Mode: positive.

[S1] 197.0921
97.0760 11 C5H9N2+
136.0758 100 C8H10NO+ (loss of CH3NO2)
137.0711 13 C7H9N2O+ (loss of C2H4O2)
138.0632 12
151.0866 25 C8H11N2O+ (loss of CH2O2)
154.0865 28 C8H12NO2+ (loss of HNCO)
162.0554 18 C9H8NO2+ (loss of H2O + NH3)
179.0814 30 C9H11N2O2+ (loss of H2O)
179.1179 10
197.0920 49 precursor
Composition C9H13N2O3+; not identified further. Observed at 264 s.

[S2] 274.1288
127.0629 20
128.0706 42 C6H10NO2+
146.0812 21 C6H12NO3+
192.1015 25 C11H14NO2+ (loss of CH6O4)
210.1126 37 C11H16NO3+ (loss of CH2O2 + H2O)
232.9281 35
238.1076 67 C12H16NO4+ (loss of 2 H2O)
250.9386 21
256.1183 62 C12H18NO5+ (loss of H2O)
274.1286 100 precursor
Ion C12H20NO6+, likely [M+H]+ of C12H19NO6; structure open. Observed at 264 s.

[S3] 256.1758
84.9599 4
89.0599 100 C4H9O2+
133.0860 72 C6H13O3+
151.0966 7 C6H15O4+
177.1123 11 C8H17O4+ (loss of C2H9NO2)
195.1229 5 C8H19O5+ (loss of C2H7NO)
232.9283 10
238.1075 4
239.1491 81 C10H23O6+ (loss of NH3)
250.9383 6
Best structure, with high confidence: pentaethylene glycol, OCCOCCOCCOCCOCCO (C10H22O6, [M+NH4]+). Likely class: Organooxygen compounds. Observed at 272 s.
Chance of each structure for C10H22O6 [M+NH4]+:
  91% pentaethylene glycol, OCCOCCOCCOCCOCCO
  9% something else

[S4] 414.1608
85.0286 49 C4H5O2+
97.0284 18 C5H5O2+
127.0390 17 C6H7O3+
145.0499 25 C6H9O4+
155.0706 30 C8H11O3+
159.0654 59 C7H11O4+
161.0811 10 C7H13O4+
173.0809 32 C8H13O4+
189.0758 100 C8H13O5+
217.0703 38 C9H13O6+
The ion is best explained as C15H28NO12+. Observed at 253 s.

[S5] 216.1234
86.0602 17 C4H8NO+
87.0680 13
88.0758 31 C4H10NO+
127.0628 26
138.0914 20 C8H12NO+ (loss of C2H6O3)
152.1071 16 C9H14NO+ (loss of CH2O2 + H2O)
156.1021 17 C8H14NO2+ (loss of C2H4O2)
180.1020 37 C10H14NO2+ (loss of 2 H2O)
198.1125 94 C10H16NO3+ (loss of H2O)
216.1233 100 precursor
Ion C10H18NO4+, likely [M+H]+ of C10H17NO4; structure open. Observed at 262 s.

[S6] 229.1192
85.0398 13 C3H5N2O+
86.0966 10 C5H12N+
113.0347 10 C4H5N2O2+
113.1074 10 C6H13N2+
141.1023 99 C7H13N2O+ (loss of C3H4O3)
152.1072 7 C9H14NO+ (loss of CH3NO3)
169.0972 16 C8H13N2O2+ (loss of C2H4O2)
183.0771 5 C8H11N2O3+ (loss of C2H6O)
211.1079 100 C10H15N2O3+ (loss of H2O)
211.1416 16
Ion C10H17N2O4+, likely [M+H]+ of C10H16N2O4; structure open. Likely class: Carboxylic acids and derivatives. Observed at 274 s.
Chance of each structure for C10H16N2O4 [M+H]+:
  23% CC(C)CC1NC(=O)C(CC(=O)O)NC1=O
  77% something else

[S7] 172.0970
84.0445 9 C4H6NO+ (loss of C4H8O2)
85.0286 13 C4H5O2+ (loss of C4H9NO)
88.0758 12 C4H10NO+ (loss of C4H4O2)
94.0652 22 C6H8N+ (loss of C2H6O3)
108.0809 14 C7H10N+ (loss of CH2O2 + H2O)
126.0914 56 C7H12NO+ (loss of CH2O2)
130.9665 9
148.9772 20
154.0863 100 C8H12NO2+ (loss of H2O)
172.0970 39 precursor
Ion C8H14NO3+, likely [M+H]+ of C8H13NO3; structure open. Observed at 273 s.

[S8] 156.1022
93.0699 2 C7H9+ (loss of CH5NO2)
95.0856 3 C7H11+ (loss of CH3NO2)
97.0285 1 C5H5O2+ (loss of C3H9N)
109.0649 1 C7H9O+ (loss of CH5NO)
110.0965 2 C7H12N+ (loss of CH2O2)
111.0805 3 C7H11O+ (loss of CH3NO)
121.0648 1 C8H9O+ (loss of H2O + NH3)
138.0914 15 C8H12NO+ (loss of H2O)
139.0754 12 C8H11O2+ (loss of NH3)
156.1021 100 precursor
Composition C8H14NO2+; not identified further. Observed at 256 s.

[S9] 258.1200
94.0652 15 C6H8N+
123.1169 6
135.0918 67 C8H11N2+
153.1024 100 C8H13N2O+
Best formula C9H15N5O4 as [M+H]+; not identified further. Observed at 266 s.

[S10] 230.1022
100.0757 11 C5H10NO+
138.0914 62 C8H12NO+ (loss of C2H4O4)
166.0865 50 C9H12NO2+ (loss of CH2O2 + H2O)
170.0813 13 C8H12NO3+ (loss of C2H4O2)
184.0970 100 C9H14NO3+ (loss of CH2O2)
212.0922 31 C10H14NO4+ (loss of H2O)
212.1112 5
230.1031 6 precursor
Ion C10H16NO5+, likely [M+H]+ of C10H15NO5; structure open. Likely class: Carboxylic acids and derivatives. Observed at 260 s.
Chance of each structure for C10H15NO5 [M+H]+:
  44% 2-(2-oxopiperidin-1-yl)pentanedioic acid, O=C(O)CCC(C(=O)O)N1CCCCC1=O
  8% CC(C)C(C(=O)O)N1C(=O)CCC1C(=O)O (in silico)
  48% something else

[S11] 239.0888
89.0598 98 C4H9O2+
133.0859 49 C6H13O3+
179.1178 4
207.1130 10
221.1294 12
239.0889 100 precursor
Composition C10H16NaO5+; not identified further. Another ion of the same compound would help confirm this. Observed at 275 s.

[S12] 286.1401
85.0399 6 C3H5N2O+
113.1075 6 C6H13N2+
140.1072 4 C8H14NO+
141.1020 55 C7H13N2O+
169.0972 12 C8H13N2O2+
211.1078 100 C10H15N2O3+ (loss of C2H5NO2)
286.1403 8 precursor
Ion C12H20N3O5+, likely [M+H]+ of C12H19N3O5; structure open. Likely class: Carboxylic acids and derivatives. Observed at 257 s.
Chance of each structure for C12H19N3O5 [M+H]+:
  20% CC(C)CC1NC(=O)C(CC(=O)NCC(=O)O)NC1=O (in silico)
  80% something else

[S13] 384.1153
136.0619 9 C5H6N5+ protonated adenine
162.0775 11 C7H8N5+
188.0569 4 C8H6N5O+
192.0515 6 C7H6N5O2+
206.0675 6 C8H8N5O2+
234.0629 7 C9H8N5O3+
252.0730 100 C9H10N5O4+
384.1165 16 precursor
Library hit: S-N6-succinyladenosine; C14H17N5O8; [M+H]+; O=C(O)CC(Nc1ncnc2c1ncn2C1OC(CO)C(O)C1O)C(=O)O. Class: Purine nucleosides. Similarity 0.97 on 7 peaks. Observed at 254 s.

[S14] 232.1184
84.0446 100 C4H6NO+
85.0286 57 C4H5O2+
95.0494 8 C6H7O+
102.0550 77 C4H8NO2+
112.0759 11 C6H10NO+
144.0658 8
196.0967 12 C10H14NO3+ (loss of 2 H2O)
208.9545 7
214.1068 13 C10H16NO4+ (loss of H2O)
232.1185 42 precursor
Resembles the [M+H]+ spectrum of Hopantenic acid (CC(C)(CO)C(O)C(=O)NCCCC(=O)O, m/z 234.1336); the precursor differs by -H2. (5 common, 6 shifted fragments) Formula C10H17NO5, [M+H]+. Most simply two fewer hydrogens (one more ring or double bond), position undetermined. The link is tentative. Observed at 276 s.

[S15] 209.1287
84.9599 3
97.0761 7 C5H9N2+
111.0917 4 C6H11N2+ (loss of C5H6O2)
135.0917 7 C8H11N2+ (loss of C3H6O2)
153.1024 7 C8H13N2O+ (loss of C3H4O)
161.0711 7 C9H9N2O+ (loss of C2H8O)
163.0867 22 C9H11N2O+ (loss of C2H6O)
179.0816 13 C9H11N2O2+ (loss of C2H6)
191.0815 4
209.1286 100 precursor
Composition C11H17N2O2+; not identified further. Observed at 280 s.

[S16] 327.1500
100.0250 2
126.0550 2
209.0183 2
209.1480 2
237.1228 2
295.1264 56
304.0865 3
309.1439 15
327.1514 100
Unknown. Observed at 270 s.

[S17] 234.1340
81.0701 9 C6H9+
90.0551 100 C3H8NO2+
98.0239 9 C4H4NO2+
99.0804 10 C6H11O+
109.0649 21 C7H9O+
116.0342 14 C4H6NO3+
138.0914 16 C8H12NO+ (loss of C2H8O4)
198.1126 49 C10H16NO3+ (loss of 2 H2O)
216.1231 37 C10H18NO4+ (loss of H2O)
234.1334 48 precursor
Ion C10H20NO5+, likely [M+H]+ of C10H19NO5; structure open. Observed at 272 s.
Chance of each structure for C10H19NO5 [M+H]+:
  20% CC(O)C(C)(C)C(O)C(=O)NCCC(=O)O
  10% CCC(C)(CO)C(O)C(=O)NCCC(=O)O (in silico)
  3% CC(C)(CCO)C(O)C(=O)NCCC(=O)O
  67% something else

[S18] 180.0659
79.0545 5 C6H7+
80.0498 7 C5H6N+
106.0652 20 C7H8N+ (loss of C2H2O3)
108.0445 100 C6H6NO+ (loss of C3H4O2)
120.0808 18
134.0601 44 C8H8NO+ (loss of CH2O2)
152.0708 52 C8H10NO2+ (loss of CO)
180.0657 12 precursor
Composition C9H10NO3+; not identified further. Observed at 278 s.
Chance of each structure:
  17% 2-[2-formyl-5-(hydroxymethyl)pyrrol-1-yl]propanoic acid, CC(C(=O)O)n1c(C=O)ccc1CO as [M+H-H2O]+ (in silico)
  4% CC1C(=O)OCc2ccc(C=O)n21 as [M+H]+
  79% something else

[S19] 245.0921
86.0966 23
91.0544 61 C7H7+
128.1069 8
130.0649 40 C9H8N+
157.0763 22 C10H9N2+ (loss of C3H4O3)
175.0869 67 C10H11N2O+ (loss of C3H2O2)
185.1289 8
203.0816 100 C11H11N2O2+ (loss of C2H2O)
227.1394 13
245.0914 34 precursor
Composition C13H13N2O3+; not identified further. Observed at 267 s.

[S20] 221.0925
90.9767 30
97.0284 4 C5H5O2+
161.0712 24 C9H9N2O+ (loss of C2H4O2)
175.0869 3
203.0815 76 C11H11N2O2+ (loss of H2O)
221.0925 100 precursor
Ion C11H13N2O3+, likely [M+H]+ of C11H12N2O3; structure open. Observed at 261 s.
Chance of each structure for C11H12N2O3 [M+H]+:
  10% 3-(6-methoxy-1H-benzimidazol-2-yl)propanoic acid, COc1ccc2nc(CCC(=O)O)[nH]c2c1
  90% something else

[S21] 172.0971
94.0652 15 C6H8N+ (loss of C2H6O3)
98.0966 12 C6H12N+ (loss of C2H2O3)
111.0442 15 C6H7O2+ (loss of C2H7NO)
112.0758 57 C6H10NO+ (loss of C2H4O2)
125.9612 11
126.0915 50 C7H12NO+ (loss of CH2O2)
130.9666 25
148.9772 48
154.0865 100 C8H12NO2+ (loss of H2O)
172.0971 90 precursor
Ion C8H14NO3+, likely [M+H]+ of C8H13NO3; structure open. Observed at 253 s.

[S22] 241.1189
84.0447 7 C4H6NO+
94.0653 16 C6H8N+
112.0758 44 C6H10NO+
156.0656 77 C7H10NO3+ (loss of C4H7NO)
170.0692 6
177.1024 12 C10H13N2O+ (loss of CH2O2 + H2O)
195.1131 3
205.0973 9 C11H13N2O2+ (loss of 2 H2O)
223.1081 30 C11H15N2O3+ (loss of H2O)
241.1190 100 precursor
Composition C11H17N2O4+; not identified further. May be an in-source fragment. Observed at 280 s.

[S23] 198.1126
110.0602 11 C6H8NO+ (loss of C4H8O2)
127.0628 20
128.0706 29 C6H10NO2+ (loss of C4H6O)
138.0918 15 C8H12NO+ (loss of C2H4O2)
152.1071 19 C9H14NO+ (loss of CH2O2)
156.1019 13 C8H14NO2+ (loss of C2H2O)
174.9850 11
180.0663 9
180.1021 47 C10H14NO2+ (loss of H2O)
198.1126 100 precursor
Composition C10H16NO3+; not identified further. Observed at 260 s.

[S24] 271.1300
135.0915 8 C8H11N2+
163.0868 31 C9H11N2O+
175.0862 11 C10H11N2O+ (loss of C2H8O4)
181.0971 16 C9H13N2O2+ (loss of C3H6O3)
183.0770 6 C8H11N2O3+ (loss of C4H8O2)
189.1027 8 C11H13N2O+ (loss of CH6O4)
217.0974 18 C12H13N2O2+ (loss of 3 H2O)
235.1088 15 C12H15N2O3+ (loss of 2 H2O)
253.1183 36 C12H17N2O4+ (loss of H2O)
271.1295 100 precursor
Ion C12H19N2O5+, likely [M+H]+ of C12H18N2O5; structure open. Observed at 277 s.
Chance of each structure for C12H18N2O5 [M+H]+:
  10% OCC(O)C=Cc1cnc(CC(O)C(O)CO)cn1
  90% something else

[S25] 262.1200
91.0543 14 C7H7+
130.0652 20 C9H8N+
157.0763 7 C10H9N2+
158.0602 4
175.0867 30 C10H11N2O+ (loss of C3H5NO2)
203.0815 60 C11H11N2O2+ (loss of C2H5NO)
245.0922 100 C13H13N2O3+ (loss of NH3)
262.1214 3 precursor
Composition C13H16N3O3+; not identified further. Observed at 267 s.

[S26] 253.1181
84.0447 2 C4H6NO+
99.0443 7 C5H7O2+
137.0711 7 C7H9N2O+
152.0708 2 C8H10NO2+
169.0975 2 C8H13N2O2+ (loss of C4H4O2)
170.0814 23 C8H12NO3+ (loss of C4H5NO)
193.0973 17 C10H13N2O2+ (loss of C2H4O2)
193.1340 5
235.1083 24 C12H15N2O3+ (loss of H2O)
253.1183 100 precursor
Composition C12H17N2O4+; not identified further. Observed at 260 s.

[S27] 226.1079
84.9598 8
136.0757 4
143.9969 4
162.0076 12
164.0708 100 C9H10NO2+ (loss of C2H6O2)
166.0864 3
178.0861 10 C10H12NO2+ (loss of CH4O2)
190.0865 5 C11H12NO2+ (loss of 2 H2O)
208.0970 91 C11H14NO3+ (loss of H2O)
226.1080 34 precursor
Ion C11H16NO4+, likely [M+H]+ of C11H15NO4; structure open. Observed at 275 s.

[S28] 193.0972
135.0917 16 C8H11N2+ (loss of C2H2O2)
136.0996 5
147.0917 12 C9H11N2+ (loss of CH2O2)
153.1023 10
163.0867 83 C9H11N2O+ (loss of CH2O)
165.1023 9 C9H13N2O+ (loss of CO)
166.0613 5
175.0870 13 C10H11N2O+ (loss of H2O)
193.0977 100 precursor
Composition C10H13N2O2+; not identified further. Observed at 259 s.

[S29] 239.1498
89.0598 100 C4H9O2+
133.0860 42 C6H13O3+
151.0970 3
177.1124 5 C8H17O4+ (loss of C2H6O2)
207.1121 4
221.1279 4
Composition C10H23O6+; not identified further. Likely class: Organooxygen compounds. May be an in-source fragment. Observed at 270 s.

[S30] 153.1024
110.0839 3
122.0837 1
123.0916 33 C7H11N2+ (loss of CH2O)
135.0916 39 C8H11N2+ (loss of H2O)
153.1023 100 precursor
Ion C8H13N2O+, likely [M+H]+ of C8H12N2O; structure open. Observed at 272 s.
Chance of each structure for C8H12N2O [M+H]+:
  30% 2-(3,6-dimethylpyrazin-2-yl)ethanol, Cc1cnc(C)c(CCO)n1
  7% 2-(5,6-dimethylpyrazin-2-yl)ethanol, Cc1ncc(CCO)nc1C
  6% Cc1cnc(CCO)c(C)n1 (in silico)
  57% something else

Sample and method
Sample origin: Fusarium culmorum
Acquired on: Q-Exactive
Study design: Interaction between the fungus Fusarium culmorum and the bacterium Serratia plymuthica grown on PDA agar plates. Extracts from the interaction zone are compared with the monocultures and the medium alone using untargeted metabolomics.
Preparation in this study: Extracts from PDA agar plates; untargeted LC-MS/MS on a Q-Exactive.
Medium: PDA agar
Treatment: monoculture
Data set: Fusarium - Serratia Interaction
Repository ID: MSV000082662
